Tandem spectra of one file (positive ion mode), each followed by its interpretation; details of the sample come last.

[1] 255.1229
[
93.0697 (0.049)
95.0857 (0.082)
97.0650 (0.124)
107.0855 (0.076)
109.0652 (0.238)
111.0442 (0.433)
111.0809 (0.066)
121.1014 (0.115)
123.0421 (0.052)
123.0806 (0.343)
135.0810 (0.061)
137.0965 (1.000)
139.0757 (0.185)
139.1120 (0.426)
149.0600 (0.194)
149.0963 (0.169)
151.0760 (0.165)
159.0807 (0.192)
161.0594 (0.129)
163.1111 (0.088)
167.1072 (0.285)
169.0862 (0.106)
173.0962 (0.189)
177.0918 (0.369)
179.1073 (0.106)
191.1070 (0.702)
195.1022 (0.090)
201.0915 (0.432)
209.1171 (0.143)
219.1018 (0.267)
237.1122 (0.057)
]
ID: Ion formula C13H19O5+; adduct and structure open. Confidence 1.00. Eluted at 2.7 min.
Peak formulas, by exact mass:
- 237.1122 = C13H17O4+ loss of H2O
- 219.1018 = C13H15O3+ loss of 2 H2O
- 209.1171 = C12H17O3+ loss of CH2O2
- 201.0915 = C13H13O2+ loss of 3 H2O
- 195.1022 = C11H15O3+ loss of C2H4O2
- 191.1070 = C12H15O2+ loss of CH2O2 + H2O
- 179.1073 = C11H15O2+ loss of C2H4O3
- 177.0918 = C11H13O2+ loss of C2H6O3
- 173.0962 = C12H13O+ loss of CH6O4
- 169.0862 = C9H13O3+ loss of C4H6O2
- 167.1072 = C10H15O2+ loss of C3H4O3
- 163.1111 = C11H15O+ loss of C2H4O4
- 161.0594 = C10H9O2+ loss of C3H10O3
- 159.0807 = C11H11O+ loss of C2H8O4
- 151.0760 = C9H11O2+ loss of C4H8O3
- 149.0963 = C10H13O+ loss of C3H6O4
- 149.0600 = C9H9O2+ loss of C4H10O3
- 139.1120 = C9H15O+ loss of C4H4O4
- 139.0757 = C8H11O2+ loss of C5H8O3
- 137.0965 = C9H13O+ loss of C4H6O4
- 135.0810 = C9H11O+ loss of C4H8O4
- 121.1014 = C9H13+ loss of C4H6O5
- 111.0809 = C7H11O+ loss of C6H8O4
- 111.0442 = C6H7O2+ loss of C7H12O3
- 109.0652 = C7H9O+ loss of C6H10O4
- 107.0855 = C8H11+ loss of C5H8O5
- 97.0650 = C6H9O+ loss of C7H10O4
- 95.0857 = C7H11+ loss of C6H8O5
- 93.0697 = C7H9+ loss of C6H10O5

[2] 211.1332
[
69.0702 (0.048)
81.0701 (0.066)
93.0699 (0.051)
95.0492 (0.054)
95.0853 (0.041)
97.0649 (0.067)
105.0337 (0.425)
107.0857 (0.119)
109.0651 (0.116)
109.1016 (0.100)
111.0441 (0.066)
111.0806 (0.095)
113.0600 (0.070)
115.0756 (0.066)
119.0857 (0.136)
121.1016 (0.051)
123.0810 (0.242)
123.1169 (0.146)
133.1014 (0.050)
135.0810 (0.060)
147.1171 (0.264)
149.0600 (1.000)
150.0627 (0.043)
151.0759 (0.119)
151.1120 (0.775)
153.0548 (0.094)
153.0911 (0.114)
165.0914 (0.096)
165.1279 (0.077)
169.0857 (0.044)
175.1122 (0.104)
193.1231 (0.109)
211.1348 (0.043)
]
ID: Ion formula C12H19O3+; adduct and structure open. Confidence 1.00. Eluted at 2.7 min.
Peak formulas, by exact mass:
- 211.1348 = C12H19O3+ (precursor)
- 193.1231 = C12H17O2+ loss of H2O
- 175.1122 = C12H15O+ loss of 2 H2O
- 169.0857 = C9H13O3+ loss of C3H6
- 165.1279 = C11H17O+ loss of CH2O2
- 165.0914 = C10H13O2+ loss of C2H6O
- 153.0911 = C9H13O2+ loss of C3H6O
- 153.0548 = C8H9O3+ loss of C4H10
- 151.1120 = C10H15O+ loss of C2H4O2
- 151.0759 = C9H11O2+ loss of C3H8O
- 149.0600 = C9H9O2+ loss of C3H10O
- 147.1171 = C11H15+ loss of CH2O2 + H2O
- 135.0810 = C9H11O+ loss of C3H8O2
- 133.1014 = C10H13+ loss of C2H6O3
- 123.1169 = C9H15+ loss of C3H4O3
- 121.1016 = C9H13+ loss of C3H6O3
- 119.0857 = C9H11+ loss of C3H8O3
- 115.0756 = C6H11O2+ loss of C6H8O
- 113.0600 = C6H9O2+ loss of C6H10O
- 111.0806 = C7H11O+ loss of C5H8O2
- 111.0441 = C6H7O2+ loss of C6H12O
- 109.1016 = C8H13+ loss of C4H6O3
- 109.0651 = C7H9O+ loss of C5H10O2
- 107.0857 = C8H11+ loss of C4H8O3
- 105.0337 = C7H5O+ loss of C5H14O2
- 97.0649 = C6H9O+ loss of C6H10O2
- 95.0853 = C7H11+ loss of C5H8O3
- 95.0492 = C6H7O+ loss of C6H12O2
- 93.0699 = C7H9+ loss of C5H10O3
- 81.0701 = C6H9+ loss of C6H10O3
- 69.0702 = C5H9+ loss of C7H10O3

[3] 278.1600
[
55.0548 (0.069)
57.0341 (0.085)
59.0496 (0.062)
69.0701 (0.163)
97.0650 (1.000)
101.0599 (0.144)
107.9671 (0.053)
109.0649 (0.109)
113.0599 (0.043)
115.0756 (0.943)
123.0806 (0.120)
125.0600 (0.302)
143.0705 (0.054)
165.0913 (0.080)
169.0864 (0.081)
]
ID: Likely formula C12H20O6 ([M+NH4]+, ion C12H24NO6+). Confidence 0.92. Eluted at 2.7 min.
Peak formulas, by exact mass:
- 169.0864 = C9H13O3+ loss of C3H11NO3
- 165.0913 = C10H13O2+ loss of C2H11NO4
- 143.0705 = C7H11O3+ loss of C5H13NO3
- 125.0600 = C7H9O2+ loss of C5H15NO4
- 115.0756 = C6H11O2+ loss of C6H13NO4
- 113.0599 = C6H9O2+ loss of C6H15NO4
- 109.0649 = C7H9O+ loss of C5H15NO5
- 101.0599 = C5H9O2+ loss of C7H15NO4
- 97.0650 = C6H9O+ loss of C6H15NO5
- 69.0701 = C5H9+
- 59.0496 = C3H7O+
- 57.0341 = C3H5O+
- 55.0548 = C4H7+

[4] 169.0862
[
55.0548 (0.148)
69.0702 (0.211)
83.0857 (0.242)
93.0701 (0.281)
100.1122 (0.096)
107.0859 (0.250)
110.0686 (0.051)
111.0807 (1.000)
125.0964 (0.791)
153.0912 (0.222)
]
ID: Ion formula C9H13O3+; adduct and structure open. Confidence 1.00. Eluted at 2.7 min.
Peak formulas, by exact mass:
- 125.0964 = C8H13O+ loss of CO2
- 111.0807 = C7H11O+ loss of C2H2O2
- 107.0859 = C8H11+ loss of CH2O3
- 93.0701 = C7H9+ loss of C2H4O3
- 83.0857 = C6H11+ loss of C3H2O3
- 69.0702 = C5H9+ loss of C4H4O3
- 55.0548 = C4H7+ loss of C5H6O3

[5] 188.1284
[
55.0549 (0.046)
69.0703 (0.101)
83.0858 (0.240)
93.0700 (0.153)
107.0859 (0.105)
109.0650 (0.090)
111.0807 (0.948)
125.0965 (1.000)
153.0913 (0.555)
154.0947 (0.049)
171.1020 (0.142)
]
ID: Ion formula C9H18NO3+; adduct and structure open. Confidence 1.00. Eluted at 2.7 min.
Peak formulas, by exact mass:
- 171.1020 = C9H15O3+ loss of NH3
- 153.0913 = C9H13O2+ loss of H2O + NH3
- 125.0965 = C8H13O+ loss of CH5NO2
- 111.0807 = C7H11O+ loss of C2H7NO2
- 109.0650 = C7H9O+ loss of C2H9NO2
- 107.0859 = C8H11+ loss of CH7NO3
- 93.0700 = C7H9+ loss of C2H9NO3
- 83.0858 = C6H11+ loss of C3H7NO3
- 69.0703 = C5H9+ loss of C4H9NO3
- 55.0549 = C4H7+ loss of C5H11NO3

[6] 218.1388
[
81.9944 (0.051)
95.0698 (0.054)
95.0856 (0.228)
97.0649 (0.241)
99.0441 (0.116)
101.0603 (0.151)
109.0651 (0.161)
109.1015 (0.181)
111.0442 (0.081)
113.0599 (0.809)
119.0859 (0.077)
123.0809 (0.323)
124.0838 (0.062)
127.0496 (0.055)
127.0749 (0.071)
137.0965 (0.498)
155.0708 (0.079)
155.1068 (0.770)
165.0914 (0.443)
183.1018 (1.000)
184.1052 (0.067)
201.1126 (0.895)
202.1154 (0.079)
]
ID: Ion formula C10H20NO4+; adduct and structure open. Confidence 1.00. Eluted at 2.6 min.
Peak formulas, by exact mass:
- 201.1126 = C10H17O4+ loss of NH3
- 183.1018 = C10H15O3+ loss of H2O + NH3
- 165.0914 = C10H13O2+ loss of 2 H2O + NH3
- 155.1068 = C9H15O2+ loss of CH5NO2
- 155.0708 = C8H11O3+ loss of C2H9NO
- 137.0965 = C9H13O+ loss of CH7NO3
- 127.0749 = C7H11O2+ loss of C3H9NO2
- 119.0859 = C9H11+ loss of CH9NO4
- 113.0599 = C6H9O2+ loss of C4H11NO2
- 111.0442 = C6H7O2+ loss of C4H13NO2
- 109.1015 = C8H13+ loss of C2H7NO4
- 109.0651 = C7H9O+ loss of C3H11NO3
- 101.0603 = C5H9O2+ loss of C5H11NO2
- 99.0441 = C5H7O2+ loss of C5H13NO2
- 97.0649 = C6H9O+ loss of C4H11NO3
- 95.0856 = C7H11+ loss of C3H9NO4

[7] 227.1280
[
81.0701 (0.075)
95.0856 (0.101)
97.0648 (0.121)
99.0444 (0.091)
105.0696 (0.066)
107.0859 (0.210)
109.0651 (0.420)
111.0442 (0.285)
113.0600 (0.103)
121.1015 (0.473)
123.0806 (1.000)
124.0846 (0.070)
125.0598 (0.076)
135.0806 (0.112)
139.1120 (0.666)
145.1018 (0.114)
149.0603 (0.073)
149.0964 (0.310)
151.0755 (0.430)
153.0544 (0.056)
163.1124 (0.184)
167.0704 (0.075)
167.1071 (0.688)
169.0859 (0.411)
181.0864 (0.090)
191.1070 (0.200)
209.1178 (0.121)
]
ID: Ion formula C12H19O4+; adduct and structure open. Confidence 1.00. Eluted at 2.6 min.
Peak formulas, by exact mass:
- 209.1178 = C12H17O3+ loss of H2O
- 191.1070 = C12H15O2+ loss of 2 H2O
- 181.0864 = C10H13O3+ loss of C2H6O
- 169.0859 = C9H13O3+ loss of C3H6O
- 167.1071 = C10H15O2+ loss of C2H4O2
- 167.0704 = C9H11O3+ loss of C3H8O
- 163.1124 = C11H15O+ loss of CH2O2 + H2O
- 153.0544 = C8H9O3+ loss of C4H10O
- 151.0755 = C9H11O2+ loss of C3H8O2
- 149.0964 = C10H13O+ loss of C2H6O3
- 149.0603 = C9H9O2+ loss of C3H10O2
- 145.1018 = C11H13+ loss of CH6O4
- 139.1120 = C9H15O+ loss of C3H4O3
- 135.0806 = C9H11O+ loss of C3H8O3
- 125.0598 = C7H9O2+ loss of C5H10O2
- 121.1015 = C9H13+ loss of C3H6O4
- 113.0600 = C6H9O2+ loss of C6H10O2
- 111.0442 = C6H7O2+ loss of C6H12O2
- 109.0651 = C7H9O+ loss of C5H10O3
- 107.0859 = C8H11+ loss of C4H8O4
- 105.0696 = C8H9+ loss of C4H10O4
- 99.0444 = C5H7O2+ loss of C7H12O2
- 97.0648 = C6H9O+ loss of C6H10O3
- 95.0856 = C7H11+ loss of C5H8O4
- 81.0701 = C6H9+ loss of C6H10O4

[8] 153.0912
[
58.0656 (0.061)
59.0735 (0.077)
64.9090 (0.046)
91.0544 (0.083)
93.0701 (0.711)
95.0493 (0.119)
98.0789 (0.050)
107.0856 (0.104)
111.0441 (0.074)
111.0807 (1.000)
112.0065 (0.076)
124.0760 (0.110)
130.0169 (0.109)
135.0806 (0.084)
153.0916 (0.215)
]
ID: Ion formula C9H13O2+; adduct and structure open. Confidence 0.99. Eluted at 2.7 min.
Peak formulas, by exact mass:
- 153.0916 = C9H13O2+ (precursor)
- 135.0806 = C9H11O+ loss of H2O
- 111.0807 = C7H11O+ loss of C2H2O
- 111.0441 = C6H7O2+ loss of C3H6
- 107.0856 = C8H11+ loss of CH2O2
- 95.0493 = C6H7O+ loss of C3H6O
- 93.0701 = C7H9+ loss of C2H4O2
- 91.0544 = C7H7+ loss of C2H6O2

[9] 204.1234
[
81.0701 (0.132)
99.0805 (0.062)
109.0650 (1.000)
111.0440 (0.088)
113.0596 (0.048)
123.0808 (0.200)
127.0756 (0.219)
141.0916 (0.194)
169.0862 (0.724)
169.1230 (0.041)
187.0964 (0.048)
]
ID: Ion formula C9H18NO4+; adduct and structure open. Confidence 1.00. Eluted at 2.7 min.
Peak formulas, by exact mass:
- 187.0964 = C9H15O4+ loss of NH3
- 169.0862 = C9H13O3+ loss of H2O + NH3
- 141.0916 = C8H13O2+ loss of CH5NO2
- 127.0756 = C7H11O2+ loss of C2H7NO2
- 113.0596 = C6H9O2+ loss of C3H9NO2
- 111.0440 = C6H7O2+ loss of C3H11NO2
- 109.0650 = C7H9O+ loss of C2H9NO3
- 99.0805 = C6H11O+ loss of C3H7NO3
- 81.0701 = C6H9+ loss of C3H9NO4

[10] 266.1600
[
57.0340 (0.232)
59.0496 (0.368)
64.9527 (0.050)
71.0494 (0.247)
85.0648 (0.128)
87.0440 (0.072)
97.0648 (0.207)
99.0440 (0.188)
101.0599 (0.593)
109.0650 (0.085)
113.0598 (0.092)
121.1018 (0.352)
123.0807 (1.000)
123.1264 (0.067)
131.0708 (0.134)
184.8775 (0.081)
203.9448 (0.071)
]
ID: Ion formula C11H24NO6+; adduct and structure open. Confidence 0.99. Eluted at 2.7 min.
Peak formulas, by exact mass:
- 131.0708 = C6H11O3+ loss of C5H13NO3
- 121.1018 = C9H13+ loss of C2H11NO6
- 113.0598 = C6H9O2+ loss of C5H15NO4
- 109.0650 = C7H9O+ loss of C4H15NO5
- 101.0599 = C5H9O2+ loss of C6H15NO4
- 99.0440 = C5H7O2+ loss of C6H17NO4
- 97.0648 = C6H9O+ loss of C5H15NO5
- 87.0440 = C4H7O2+ loss of C7H17NO4
- 85.0648 = C5H9O+ loss of C6H15NO5
- 71.0494 = C4H7O+ loss of C7H17NO5
- 59.0496 = C3H7O+
- 57.0340 = C3H5O+

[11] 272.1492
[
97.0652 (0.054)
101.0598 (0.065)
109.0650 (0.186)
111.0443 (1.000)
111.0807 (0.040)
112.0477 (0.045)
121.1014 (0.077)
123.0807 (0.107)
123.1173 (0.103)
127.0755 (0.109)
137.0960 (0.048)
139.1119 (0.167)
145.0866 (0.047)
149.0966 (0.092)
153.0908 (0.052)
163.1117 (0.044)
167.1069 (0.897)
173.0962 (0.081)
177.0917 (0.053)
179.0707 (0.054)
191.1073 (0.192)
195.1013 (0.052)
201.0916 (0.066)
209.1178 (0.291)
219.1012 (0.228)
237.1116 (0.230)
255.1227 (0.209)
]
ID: Likely formula C13H18O5 ([M+NH4]+, ion C13H22NO5+). Confidence 0.98. Eluted at 2.7 min.
Peak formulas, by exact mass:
- 255.1227 = C13H19O5+ loss of NH3
- 237.1116 = C13H17O4+ loss of H2O + NH3
- 219.1012 = C13H15O3+ loss of 2 H2O + NH3
- 209.1178 = C12H17O3+ loss of CH5NO2
- 201.0916 = C13H13O2+ loss of H9NO3
- 195.1013 = C11H15O3+ loss of C2H7NO2
- 191.1073 = C12H15O2+ loss of CH7NO3
- 179.0707 = C10H11O3+ loss of C3H11NO2
- 177.0917 = C11H13O2+ loss of C2H9NO3
- 173.0962 = C12H13O+ loss of CH9NO4
- 167.1069 = C10H15O2+ loss of C3H7NO3
- 163.1117 = C11H15O+ loss of C2H7NO4
- 153.0908 = C9H13O2+ loss of C4H9NO3
- 149.0966 = C10H13O+ loss of C3H9NO4
- 145.0866 = C7H13O3+ loss of C6H9NO2
- 139.1119 = C9H15O+ loss of C4H7NO4
- 137.0960 = C9H13O+ loss of C4H9NO4
- 127.0755 = C7H11O2+ loss of C6H11NO3
- 123.1173 = C9H15+ loss of C4H7NO5
- 121.1014 = C9H13+ loss of C4H9NO5
- 111.0807 = C7H11O+ loss of C6H11NO4
- 111.0443 = C6H7O2+ loss of C7H15NO3
- 109.0650 = C7H9O+ loss of C6H13NO4
- 101.0598 = C5H9O2+ loss of C8H13NO3
- 97.0652 = C6H9O+ loss of C7H13NO4

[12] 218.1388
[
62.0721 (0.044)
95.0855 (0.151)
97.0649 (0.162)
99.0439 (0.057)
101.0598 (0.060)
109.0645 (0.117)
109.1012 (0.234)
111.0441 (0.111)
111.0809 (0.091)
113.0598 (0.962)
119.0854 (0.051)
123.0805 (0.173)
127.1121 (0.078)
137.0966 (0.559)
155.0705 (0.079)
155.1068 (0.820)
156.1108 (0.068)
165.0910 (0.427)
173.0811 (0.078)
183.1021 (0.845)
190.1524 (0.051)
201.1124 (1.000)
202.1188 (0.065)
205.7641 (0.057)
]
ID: Ion formula C10H20NO4+; adduct and structure open. Confidence 1.00. Eluted at 2.7 min.
Peak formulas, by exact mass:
- 201.1124 = C10H17O4+ loss of NH3
- 183.1021 = C10H15O3+ loss of H2O + NH3
- 173.0811 = C8H13O4+ loss of C2H7N
- 165.0910 = C10H13O2+ loss of 2 H2O + NH3
- 155.1068 = C9H15O2+ loss of CH5NO2
- 155.0705 = C8H11O3+ loss of C2H9NO
- 137.0966 = C9H13O+ loss of CH7NO3
- 127.1121 = C8H15O+ loss of C2H5NO3
- 119.0854 = C9H11+ loss of CH9NO4
- 113.0598 = C6H9O2+ loss of C4H11NO2
- 111.0809 = C7H11O+ loss of C3H9NO3
- 111.0441 = C6H7O2+ loss of C4H13NO2
- 109.1012 = C8H13+ loss of C2H7NO4
- 109.0645 = C7H9O+ loss of C3H11NO3
- 101.0598 = C5H9O2+ loss of C5H11NO2
- 99.0439 = C5H7O2+ loss of C5H13NO2
- 97.0649 = C6H9O+ loss of C4H11NO3
- 95.0855 = C7H11+ loss of C3H9NO4

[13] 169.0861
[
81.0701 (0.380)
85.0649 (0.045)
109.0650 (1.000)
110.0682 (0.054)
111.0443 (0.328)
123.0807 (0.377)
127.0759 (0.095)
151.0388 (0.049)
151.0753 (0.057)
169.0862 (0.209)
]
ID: Ion formula C9H13O3+; adduct and structure open. Confidence 1.00. Eluted at 2.7 min.
Peak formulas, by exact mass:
- 169.0862 = C9H13O3+ (precursor)
- 151.0753 = C9H11O2+ loss of H2O
- 127.0759 = C7H11O2+ loss of C2H2O
- 111.0443 = C6H7O2+ loss of C3H6O
- 109.0650 = C7H9O+ loss of C2H4O2
- 85.0649 = C5H9O+ loss of C4H4O2
- 81.0701 = C6H9+ loss of C3H4O3

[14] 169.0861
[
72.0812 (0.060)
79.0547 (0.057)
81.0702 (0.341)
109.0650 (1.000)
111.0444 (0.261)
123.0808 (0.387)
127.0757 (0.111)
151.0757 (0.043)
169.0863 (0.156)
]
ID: Ion formula C9H13O3+; adduct and structure open. Confidence 1.00. Eluted at 2.6 min.
Peak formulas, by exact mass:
- 169.0863 = C9H13O3+ (precursor)
- 151.0757 = C9H11O2+ loss of H2O
- 127.0757 = C7H11O2+ loss of C2H2O
- 111.0444 = C6H7O2+ loss of C3H6O
- 109.0650 = C7H9O+ loss of C2H4O2
- 81.0702 = C6H9+ loss of C3H4O3
- 79.0547 = C6H7+ loss of C3H6O3

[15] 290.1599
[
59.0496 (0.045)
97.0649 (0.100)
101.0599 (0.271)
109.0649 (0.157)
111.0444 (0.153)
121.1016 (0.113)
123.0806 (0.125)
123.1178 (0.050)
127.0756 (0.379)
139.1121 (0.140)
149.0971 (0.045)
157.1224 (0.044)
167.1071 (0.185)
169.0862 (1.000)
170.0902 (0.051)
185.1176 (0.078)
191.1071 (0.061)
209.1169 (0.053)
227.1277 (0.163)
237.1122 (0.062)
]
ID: Likely formula C13H20O6 ([M+NH4]+, ion C13H24NO6+). Confidence 0.92. Eluted at 2.6 min.
Chance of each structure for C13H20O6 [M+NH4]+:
- 6,8-dioxotridecanedioic acid, O=C(O)CCCCC(=O)CC(=O)CCCCC(=O)O 0.05
- CCC1CC(=O)OC(C)CC(=O)OC(C)CC(=O)O1 0.03
- CC(C)(CC(=O)CC(=O)CC(C)(C)C(=O)O)C(=O)O (in silico) 0.03
- not listed 0.89
Peak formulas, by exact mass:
- 237.1122 = C13H17O4+ loss of 2 H2O + NH3
- 227.1277 = C12H19O4+ loss of CH5NO2
- 209.1169 = C12H17O3+ loss of CH7NO3
- 191.1071 = C12H15O2+ loss of CH9NO4
- 185.1176 = C10H17O3+ loss of C3H7NO3
- 169.0862 = C9H13O3+ loss of C4H11NO3
- 167.1071 = C10H15O2+ loss of C3H9NO4
- 157.1224 = C9H17O2+ loss of C4H7NO4
- 149.0971 = C10H13O+ loss of C3H11NO5
- 139.1121 = C9H15O+ loss of C4H9NO5
- 127.0756 = C7H11O2+ loss of C6H13NO4
- 123.1178 = C9H15+ loss of C4H9NO6
- 121.1016 = C9H13+ loss of C4H11NO6
- 111.0444 = C6H7O2+ loss of C7H17NO4
- 109.0649 = C7H9O+ loss of C6H15NO5
- 101.0599 = C5H9O2+ loss of C8H15NO4
- 97.0649 = C6H9O+ loss of C7H15NO5
- 59.0496 = C3H7O+

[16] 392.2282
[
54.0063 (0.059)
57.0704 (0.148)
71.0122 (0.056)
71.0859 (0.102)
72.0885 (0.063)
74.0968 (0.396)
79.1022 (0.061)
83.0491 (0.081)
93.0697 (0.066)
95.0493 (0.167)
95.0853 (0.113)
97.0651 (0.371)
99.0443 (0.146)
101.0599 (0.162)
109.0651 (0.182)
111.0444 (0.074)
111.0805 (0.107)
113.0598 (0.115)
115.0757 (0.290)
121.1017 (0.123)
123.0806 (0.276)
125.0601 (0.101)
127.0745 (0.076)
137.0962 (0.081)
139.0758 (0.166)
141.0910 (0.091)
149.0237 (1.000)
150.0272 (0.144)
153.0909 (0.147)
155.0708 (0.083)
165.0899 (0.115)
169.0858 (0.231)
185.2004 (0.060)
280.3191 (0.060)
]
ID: Ion formula C18H34NO8+; adduct and structure open. Confidence 0.98. Eluted at 2.7 min.
Peak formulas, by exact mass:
- 169.0858 = C9H13O3+
- 155.0708 = C8H11O3+
- 153.0909 = C9H13O2+
- 149.0237 = C8H5O3+
- 141.0910 = C8H13O2+
- 139.0758 = C8H11O2+
- 137.0962 = C9H13O+
- 125.0601 = C7H9O2+
- 121.1017 = C9H13+
- 115.0757 = C6H11O2+
- 113.0598 = C6H9O2+
- 111.0805 = C7H11O+
- 111.0444 = C6H7O2+
- 109.0651 = C7H9O+
- 101.0599 = C5H9O2+
- 99.0443 = C5H7O2+
- 97.0651 = C6H9O+
- 95.0853 = C7H11+
- 95.0493 = C6H7O+
- 93.0697 = C7H9+
- 83.0491 = C5H7O+
- 71.0859 = C5H11+
- 71.0122 = C3H3O2+
- 57.0704 = C4H9+

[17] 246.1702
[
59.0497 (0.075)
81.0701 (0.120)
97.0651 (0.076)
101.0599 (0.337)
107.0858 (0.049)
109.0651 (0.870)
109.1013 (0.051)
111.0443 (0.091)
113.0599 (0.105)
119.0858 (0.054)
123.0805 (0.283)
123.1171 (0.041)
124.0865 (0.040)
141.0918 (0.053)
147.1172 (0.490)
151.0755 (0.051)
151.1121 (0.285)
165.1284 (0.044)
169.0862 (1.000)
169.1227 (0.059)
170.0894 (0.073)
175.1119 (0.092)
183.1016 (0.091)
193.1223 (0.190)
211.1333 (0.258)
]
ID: Likely formula C12H20O4 ([M+NH4]+, ion C12H24NO4+). Confidence 0.99. Eluted at 2.7 min.
Peak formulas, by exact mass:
- 211.1333 = C12H19O3+ loss of H2O + NH3
- 193.1223 = C12H17O2+ loss of 2 H2O + NH3
- 183.1016 = C10H15O3+ loss of C2H9NO
- 175.1119 = C12H15O+ loss of H9NO3
- 169.1227 = C10H17O2+ loss of C2H7NO2
- 169.0862 = C9H13O3+ loss of C3H11NO
- 165.1284 = C11H17O+ loss of CH7NO3
- 151.1121 = C10H15O+ loss of C2H9NO3
- 151.0755 = C9H11O2+ loss of C3H13NO2
- 147.1172 = C11H15+ loss of CH9NO4
- 141.0918 = C8H13O2+ loss of C4H11NO2
- 123.1171 = C9H15+ loss of C3H9NO4
- 119.0858 = C9H11+ loss of C3H13NO4
- 113.0599 = C6H9O2+ loss of C6H15NO2
- 111.0443 = C6H7O2+ loss of C6H17NO2
- 109.1013 = C8H13+ loss of C4H11NO4
- 109.0651 = C7H9O+ loss of C5H15NO3
- 107.0858 = C8H11+ loss of C4H13NO4
- 101.0599 = C5H9O2+ loss of C7H15NO2
- 97.0651 = C6H9O+ loss of C6H15NO3
- 81.0701 = C6H9+ loss of C6H15NO4
- 59.0497 = C3H7O+ loss of C9H17NO3

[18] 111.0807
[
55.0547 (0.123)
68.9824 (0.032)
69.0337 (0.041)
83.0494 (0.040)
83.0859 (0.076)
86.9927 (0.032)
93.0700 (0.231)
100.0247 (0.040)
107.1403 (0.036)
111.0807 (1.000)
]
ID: Ion formula C7H11O+; adduct and structure open. Confidence 0.99. Eluted at 2.7 min.
Peak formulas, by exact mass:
- 111.0807 = C7H11O+ (precursor)
- 93.0700 = C7H9+ loss of H2O
- 83.0859 = C6H11+ loss of CO
- 83.0494 = C5H7O+ loss of C2H4
- 69.0337 = C4H5O+ loss of C3H6
- 55.0547 = C4H7+ loss of C3H4O

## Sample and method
Sample origin: Homo sapiens
Mass spectrometer: Q Exactive
Study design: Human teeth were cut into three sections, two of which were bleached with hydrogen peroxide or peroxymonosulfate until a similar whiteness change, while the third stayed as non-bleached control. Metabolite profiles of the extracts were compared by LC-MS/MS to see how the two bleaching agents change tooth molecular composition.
Material: tooth crown (enamel and dentin)
Method: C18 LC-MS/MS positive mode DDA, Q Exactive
Study: phase 3 300 human teeth samples
Tags: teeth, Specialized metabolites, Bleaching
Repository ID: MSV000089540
